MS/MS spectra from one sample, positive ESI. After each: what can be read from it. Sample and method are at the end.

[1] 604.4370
**Top, 60-100%** 604.4389 [C32H62NO9+ precursor]
**High, 25-60%** 587.4142 [C32H59O9+]
**Mid, 5-25%** 104.1072 305.2448 [C20H33O2+] 447.2545
**Low, 0-5%** 89.0597 121.0643 [C8H9O+] 133.0854 165.0903 [C10H13O2+] 177.1107 261.2208 [C18H29O+] 266.0615 349.2754 488.3002 504.3429 544.3246 546.3498 552.3159
ID: The ion is C32H62NO9+. Elutes at 1.7 min.

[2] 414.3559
**Top, 60-100%** 414.3551 [C24H48NO4+ precursor]
**Mid, 5-25%** 85.0287 [C4H5O2+] 271.1519 397.2943
**Low, 0-5%** 88.1123 [C5H14N+] 89.0587 89.0643 119.0852 [C9H11+] 121.0609 133.0727 133.0849 144.1034 165.0989 207.1086 247.2056 271.2863 337.1743 355.2849 [C21H39O4+]
ID: CAR 17:0, C24H47NO4, [M+H]+; acylcarnitine by its class-specific fragments. Elutes at 1.9 min.

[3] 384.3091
**Top, 60-100%** 227.1278 [C12H19O4+]
**Mid, 5-25%** 71.0868 [C5H11+] 121.0643 [C8H9O+] 133.0847 149.0213 165.0910 [C10H13O2+] 193.0852 [C11H13O3+] 367.2696 367.2875
**Low, 0-5%** 77.0409 85.1033 89.0604 147.0823 209.1230 319.1988 324.1870 324.2078 349.2044
ID: Likely formula C22H38O4 ([M+NH4]+, ion C22H42NO4+). Elutes at 1.9 min.
Possible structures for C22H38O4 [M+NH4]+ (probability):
- 0.11 2-[2-(2-decoxyethoxy)ethoxy]ethoxybenzene, CCCCCCCCCCOCCOCCOCCOc1ccccc1
- 0.89 something else

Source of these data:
Run type: pooled QC
Title: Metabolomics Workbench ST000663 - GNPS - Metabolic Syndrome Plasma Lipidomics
